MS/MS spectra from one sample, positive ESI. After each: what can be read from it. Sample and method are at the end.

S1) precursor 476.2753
# strong
433.2336 [C19H39NaO7P+ (loss of C2H5N)]
# medium
145.9987 [C2H6NNaO3P+] 195.0031 [C3H9NaO6P+] 415.2205 [C19H37NaO6P+ (loss of C2H7NO)] 434.2353 476.2726 [precursor]
# weak
57.0679 120.9662 132.1015 148.9590 164.0067 282.2200 313.1641 313.2805 411.0990
Annotation: Level 3: C21H44NO7P | [M+Na]+ | LPE 16:0 or isomer. Branching and the place of the chain on the backbone are not determined. Eluted at 16.7 min.

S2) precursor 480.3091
# strong
339.2900 [C21H39O3+]
# medium
55.0538 [C4H7+] 83.0849 [C6H11+] 95.0861 [C7H11+] 340.2936
# weak
57.0696 [C4H9+] 67.0547 [C5H7+] 69.0698 [C5H9+] 70.0742 81.0701 [C6H9+] 85.0645 85.0992 107.0854 109.1012 [C8H13+] 110.1039 126.0998 135.1159 153.1305 177.1663 216.0738 247.2408 341.2923
Annotation: LPE 18:1, C23H46NO7P, [M+H]+; lysophosphatidylethanolamine by its class-specific fragments. Double-bond position and branching are not determined. Eluted at 16.7 min.

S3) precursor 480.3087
# strong
339.2896 [C21H39O3+]
# medium
55.0535 [C4H7+] 69.0698 [C5H9+] 83.0858 [C6H11+] 340.2905
# weak
57.0336 [C3H5O+] 67.0533 79.0544 81.0691 [C6H9+] 95.0851 [C7H11+] 97.1005 [C7H13+] 109.1022 [C8H13+] 111.1171 121.1027 129.0695 135.1177 [C10H15+] 149.1312 177.1644
Annotation: Lipid: LPE 18:1 (C23H46NO7P, [M+H]+). The chain is known only by its carbons and double bonds. Eluted at 16.7 min.

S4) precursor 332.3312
# strong
58.0654 [C3H8N+] 91.0547 [C7H7+] 332.3313 [precursor]
# medium
55.0547 [C4H7+] 240.2679 [C16H34N+ (loss of C7H8)] 241.2751
# weak
81.0690 [C6H9+] 92.0581 100.9899 158.0668 204.9534 214.1888 218.9518
Annotation: [M]+ of C23H42N: Benzyl-dimethyl-tetradecylammonium, CCCCCCCCCCCCCC[N+](C)(C)Cc1ccccc1, or an isomer much like it. Eluted at 16.7 min.
Candidates for C23H42N [M]+, with the chance of each: 0.94 Benzyl-dimethyl-tetradecylammonium, CCCCCCCCCCCCCC[N+](C)(C)Cc1ccccc1; 0.06 something else

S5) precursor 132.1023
# strong
86.0959 [C5H12N+ (loss of CH2O2)]
# medium
69.0702 [C5H9+ (loss of CH5NO2)] 87.0989
# weak
85.8716 90.9027 118.9679
Annotation: Ion C6H14NO2+, likely [M+H]+ of C6H13NO2; structure open. Class: Carboxylic acids and derivatives. Eluted at 16.8 min.
Candidates for C6H13NO2 [M+H]+, with the chance of each: 0.05 2-(propylamino)propanoic acid, CCCNC(C)C(=O)O; 0.05 Leucine, CC(C)CC(N)C(=O)O; 0.90 something else

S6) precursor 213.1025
# strong
169.0767 [C11H9N2+ (loss of C2H4O)] 170.0832 [C11H10N2+•] 213.1015 [precursor]
# medium
93.0566 [C6H7N+•] 120.0798 127.0407 141.0579 [C10H7N+•] 143.0718 153.0702 [C12H9+ (loss of CH4N2O)] 155.0608 [C10H7N2+ (loss of C3H6O)] 198.0769
# weak
85.0992 137.0955 144.0777 153.0587 171.0818 183.0700
Annotation: Ion C13H13N2O+, likely [M+H]+ of C13H12N2O; structure open. Eluted at 16.8 min.
Candidates for C13H12N2O [M+H]+, with the chance of each: 0.34 Harmine, COc1ccc2c(c1)[nH]c1c(C)nccc12; 0.16 6-Methoxyharman, COc1ccc2[nH]c3c(C)nccc3c2c1; 0.03 CCc1[nH]ccc2c1[nH]c1cc(=O)ccc12 (in silico); 0.47 something else

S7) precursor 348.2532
# strong
120.0808 [C8H10N+] 166.0875
# medium
95.0861 [C7H11+] 103.0541 [C8H7+]
# weak
57.0694 83.9762 85.1004 110.1033 121.0839 131.0480 149.0600 [C9H9O2+] 150.0554 152.0558 167.0898 173.0716 183.1739
Annotation: Level 2: N-Dodecanoylphenylalanine | C21H33NO3 | [M+H]+ | CCCCCCCCCCCC(=O)NC(Cc1ccccc1)C(=O)O Branching and double-bond position are not determined by this spectrum. Eluted at 17.0 min.

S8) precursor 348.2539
# strong
120.0812 [C8H10N+] 166.0872 [C9H12NO2+]
# medium
103.0540 [C8H7+] 121.0837
# weak
71.0852 85.1005 93.0715 107.0483 [C7H7O+] 131.0478 167.1003 182.0957 210.1146 306.0801
Annotation: Neutral formula C21H33NO3 ([M+H]+); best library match N-Dodecanoylphenylalanine, SMILES CCCCCCCCCCCC(=O)NC(Cc1ccccc1)C(=O)O. Chain isomers are possible. Eluted at 17.0 min.

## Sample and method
Source: Pseudomonas aeruginosa
MS platform: timsTOF Pro
Sample metadata: material: bacterial cell pellet; extract: methanol; medium: LB medium; time: grown to OD600 about 2; method: reversed-phase C18 LC-MS, ESI positive, timsTOF Pro; strain: isolate ESP058
Project: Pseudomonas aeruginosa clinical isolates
